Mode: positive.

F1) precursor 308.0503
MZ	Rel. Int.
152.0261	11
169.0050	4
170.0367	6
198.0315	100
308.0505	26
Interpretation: Best structure, with high confidence: Clopidogrel carboxylic acid, O=C(O)C(c1ccccc1Cl)N1CCc2sccc2C1 (C15H14ClNO2S, [M+H]+). (p = 0.99). Observed at 138 s.
Possible structures for C15H14ClNO2S [M+H]+ (probability): Clopidogrel carboxylic acid, O=C(O)C(c1ccccc1Cl)N1CCc2sccc2C1 0.99; something else 0.01
Peak assignments: 152.0261 = C8H7ClN+; 169.0050 = C8H6ClO2+; 170.0367 = C8H9ClNO+; 198.0315 = C9H9ClNO2+; 308.0505 = C15H15ClNO2S+ precursor

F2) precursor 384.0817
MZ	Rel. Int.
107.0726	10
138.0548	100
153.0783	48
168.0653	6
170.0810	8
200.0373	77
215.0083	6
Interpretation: Putatively Pantoprazole (C16H15F2N3O4S, [M+H]+): COc1ccnc(CS(=O)c2nc3ccc(OC(F)F)cc3[nH]2)c1OC. Observed at 140 s.

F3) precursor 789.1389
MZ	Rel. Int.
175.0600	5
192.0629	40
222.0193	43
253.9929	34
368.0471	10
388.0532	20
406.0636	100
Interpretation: Composition C32H30F4N6NaO8S2+; not identified further. (p = 0.95). Observed at 161 s.

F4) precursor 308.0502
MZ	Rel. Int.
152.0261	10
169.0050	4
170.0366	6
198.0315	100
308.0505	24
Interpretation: Best structure, with high confidence: Clopidogrel carboxylic acid, O=C(O)C(c1ccccc1Cl)N1CCc2sccc2C1 (C15H14ClNO2S, [M+H]+). (p = 0.98). Observed at 166 s.
Possible structures for C15H14ClNO2S [M+H]+ (probability): Clopidogrel carboxylic acid, O=C(O)C(c1ccccc1Cl)N1CCc2sccc2C1 0.98; something else 0.02
Peak assignments: 152.0261 = C8H7ClN+; 169.0050 = C8H6ClO2+; 170.0366 = C8H9ClNO+; 198.0315 = C9H9ClNO2+; 308.0505 = C15H15ClNO2S+ precursor

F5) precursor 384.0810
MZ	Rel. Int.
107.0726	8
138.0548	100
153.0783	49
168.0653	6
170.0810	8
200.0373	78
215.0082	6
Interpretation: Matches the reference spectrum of Pantoprazole. Formula C16H15F2N3O4S, ion [M+H]+, structure c12cc(OC(F)F)ccc1nc(S(=O)Cc1nccc(OC)c1OC)[nH]2. Observed at 172 s.

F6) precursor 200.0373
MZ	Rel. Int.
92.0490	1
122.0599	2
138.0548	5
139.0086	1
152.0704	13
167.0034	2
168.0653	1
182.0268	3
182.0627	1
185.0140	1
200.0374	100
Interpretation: Best ion formula, uncertain: C8H10NO3S+. (p = 0.72). Observed at 181 s.
Peak assignments: 92.0490 = C6H6N+; 122.0599 = C7H8NO+; 138.0548 = C7H8NO2+; 152.0704 = C8H10NO2+; 167.0034 = C7H5NO2S+•; 168.0653 = C8H10NO3+; 182.0268 = C8H8NO2S+; 200.0374 = C8H10NO3S+ precursor

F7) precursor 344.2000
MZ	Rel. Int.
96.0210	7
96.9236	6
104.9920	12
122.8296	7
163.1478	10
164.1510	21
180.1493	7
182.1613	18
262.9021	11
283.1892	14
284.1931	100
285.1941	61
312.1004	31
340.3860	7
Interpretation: No annotation. Observed at 227 s.

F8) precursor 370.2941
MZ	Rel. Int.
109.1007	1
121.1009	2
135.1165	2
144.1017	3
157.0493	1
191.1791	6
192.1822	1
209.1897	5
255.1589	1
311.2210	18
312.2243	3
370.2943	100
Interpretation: Composition C21H40NO4+; not identified further. Likely class: Fatty Acyls. (p = 1.00). Observed at 301 s.
Peak assignments: 109.1007 = C8H13+; 121.1009 = C9H13+; 135.1165 = C10H15+; 144.1017 = C7H14NO2+; 157.0493 = C7H9O4+; 191.1791 = C14H23+; 209.1897 = C14H25O+; 255.1589 = C14H23O4+; 311.2210 = C18H31O4+; 370.2943 = C21H40NO4+ precursor

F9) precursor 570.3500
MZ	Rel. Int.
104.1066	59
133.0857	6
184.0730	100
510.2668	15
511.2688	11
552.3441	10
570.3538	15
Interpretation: [M+H]+ of LPC 22:5, C30H52NO7P. (p = 0.91). Observed at 436 s.
Peak assignments: 104.1066 = C5H14NO+; 184.0730 = C5H15NO4P+; 552.3441 = C30H51NO6P+; 570.3538 = C30H53NO7P+ precursor

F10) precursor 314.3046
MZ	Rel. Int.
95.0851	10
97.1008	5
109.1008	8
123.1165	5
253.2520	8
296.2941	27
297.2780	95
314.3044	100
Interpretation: Putatively Heptadecanoyl Ethanolamide (C19H39NO2, [M+H]+): CCCCCCCCCCCCCCCCC(=O)NCCO The spectrum does not place double bonds or branches. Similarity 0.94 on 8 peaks. Observed at 587 s.
Peak assignments: 95.0851 = C7H11+; 97.1008 = C7H13+; 109.1008 = C8H13+; 123.1165 = C9H15+; 253.2520 = C17H33O+; 296.2941 = C19H38NO+; 297.2780 = C19H37O2+; 314.3044 = C19H40NO2+ precursor

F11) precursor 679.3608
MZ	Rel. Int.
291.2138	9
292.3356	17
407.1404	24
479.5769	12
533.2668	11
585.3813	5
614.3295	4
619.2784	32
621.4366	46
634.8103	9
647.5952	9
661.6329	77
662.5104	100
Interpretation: No annotation. Observed at 736 s.

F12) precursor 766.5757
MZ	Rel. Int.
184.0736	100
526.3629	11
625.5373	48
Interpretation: [M+H]+ of PC O-36:5, C44H80NO7P (rule-based lipid annotation). Observed at 1169 s.
Peak assignments: 184.0736 = C5H15NO4P+; 526.3629 = C29H53NO5P+

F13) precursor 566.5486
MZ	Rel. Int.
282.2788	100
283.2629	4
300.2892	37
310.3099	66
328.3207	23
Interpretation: C36H72NO3+; most likely C36H71NO3 as [M+H]+. No structure assigned. Likely class: Fatty Acyls. (p = 0.99). Observed at 1404 s.
Possible structures for C36H71NO3 [M+H]+ (probability): N-hexadecanoyl-N-(2-hydroxyethyl)octadecanamide, CCCCCCCCCCCCCCCCCC(=O)N(CCO)C(=O)CCCCCCCCCCCCCCC 0.06; CCCCCCCCCCCCCCCCCC(=O)NCCOC(=O)CCCCCCCCCCCCCCC (in silico) 0.03; CCCCCCCCCCCCCCCCCC(=O)OCCNC(=O)CCCCCCCCCCCCCCC (in silico) 0.03; something else 0.88
Peak assignments: 282.2788 = C18H36NO+; 283.2629 = C18H35O2+; 300.2892 = C18H38NO2+; 310.3099 = C20H40NO+; 328.3207 = C20H42NO2+

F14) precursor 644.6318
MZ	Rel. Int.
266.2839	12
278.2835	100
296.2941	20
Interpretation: Composition C43H82NO2+; not identified further. (p = 1.00). Observed at 1480 s.
Peak assignments: 266.2839 = C18H36N+; 278.2835 = C19H36N+; 296.2941 = C19H38NO+

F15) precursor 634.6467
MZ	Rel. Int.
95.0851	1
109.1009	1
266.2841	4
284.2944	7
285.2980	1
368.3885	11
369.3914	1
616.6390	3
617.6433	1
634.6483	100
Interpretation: Composition C42H84NO2+; not identified further. (p = 1.00). Observed at 1535 s.
Peak assignments: 95.0851 = C7H11+; 109.1009 = C8H13+; 266.2841 = C18H36N+; 284.2944 = C18H38NO+; 368.3885 = C24H50NO+; 616.6390 = C42H82NO+; 634.6483 = C42H84NO2+ precursor

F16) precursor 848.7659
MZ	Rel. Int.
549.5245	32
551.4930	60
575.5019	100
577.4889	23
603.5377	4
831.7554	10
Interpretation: Best ion formula, uncertain: C53H102NO6+. Observed at 1661 s.
Peak assignments: 549.5245 = C36H69O3+; 575.5019 = C37H67O4+

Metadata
Organism: Homo sapiens
Mass spectrometer: LTQ Velos ETD
Material: blood plasma
Method: LC-MS/MS lipidomics, positive mode
Clinical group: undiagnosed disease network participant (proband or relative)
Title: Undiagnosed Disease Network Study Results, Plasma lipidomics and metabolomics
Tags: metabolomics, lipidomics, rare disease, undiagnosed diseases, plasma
